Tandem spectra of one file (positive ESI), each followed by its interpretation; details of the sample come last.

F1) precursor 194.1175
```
91.0543 : 3% [C7H7+]
107.0491 : 3% [C7H7O+]
107.0856 : 1%
117.0698 : 1%
135.0439 : 46% [C8H7O2+]
149.1323 : 3%
159.1168 : 3%
176.1433 : 1%
177.1272 : 12%
194.1174 : 100% [C11H16NO2+ precursor]
```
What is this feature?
Ion formula C11H16NO2+; adduct and structure open. Retention time: 2.0 min.

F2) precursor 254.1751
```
87.0441 : 4% [C4H7O2+]
96.0807 : 3% [C6H10N+]
114.0913 : 7% [C6H12NO+]
152.1068 : 3% [C9H14NO+]
164.1069 : 2% [C10H14NO+]
194.1540 : 2% [C12H20NO+]
208.1691 : 3% [C13H22NO+]
218.1539 : 35% [C14H20NO+]
236.1644 : 40% [C14H22NO2+]
254.1749 : 100% [C14H24NO3+ precursor]
```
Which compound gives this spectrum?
Ion C14H24NO3+, likely [M+H]+ of C14H23NO3; structure open. Retention time: 2.0 min.

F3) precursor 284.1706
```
89.0596 : 100% [C4H9O2+]
133.0858 : 73% [C6H13O3+]
151.0961 : 6% [C6H15O4+]
152.1431 : 9% [C10H18N+]
154.1223 : 28% [C9H16NO+]
177.1121 : 9% [C8H17O4+]
180.1383 : 8%
239.1487 : 90% [C10H23O6+]
266.2106 : 10%
267.1426 : 13% [C11H23O7+]
```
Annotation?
Ion formula C11H26NO7+; adduct and structure open. Retention time: 2.0 min.

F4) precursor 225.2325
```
84.0808 : 13% [C5H10N+]
86.0965 : 9% [C5H12N+]
138.1276 : 12% [C9H16N+]
140.1432 : 24% [C9H18N+]
154.1589 : 68% [C10H20N+]
155.1538 : 1%
157.1698 : 9% [C9H21N2+]
205.0189 : 3%
208.2058 : 14% [C14H26N+]
225.2324 : 100% [C14H29N2+ precursor]
```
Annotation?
Ion C14H29N2+, likely [M+H]+ of C14H28N2; structure open. Retention time: 2.0 min.

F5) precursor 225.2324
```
84.0808 : 11% [C5H10N+]
86.0964 : 11% [C5H12N+]
138.1274 : 10% [C9H16N+]
140.1432 : 27% [C9H18N+]
154.1588 : 68% [C10H20N+]
157.1698 : 9% [C9H21N2+]
165.0064 : 1%
205.0190 : 10%
208.2058 : 15% [C14H26N+]
225.2323 : 100% [C14H29N2+ precursor]
```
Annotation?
Ion C14H29N2+, likely [M+H]+ of C14H28N2; structure open. Retention time: 2.1 min.

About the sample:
Organism or sample type: Tunicata
MS platform: 6545 Q-TOF LC/MS
Preparation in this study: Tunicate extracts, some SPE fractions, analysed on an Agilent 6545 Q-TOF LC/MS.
Method: Agilent 6545 Q-TOF LC/MS
Material: tunicate
Project: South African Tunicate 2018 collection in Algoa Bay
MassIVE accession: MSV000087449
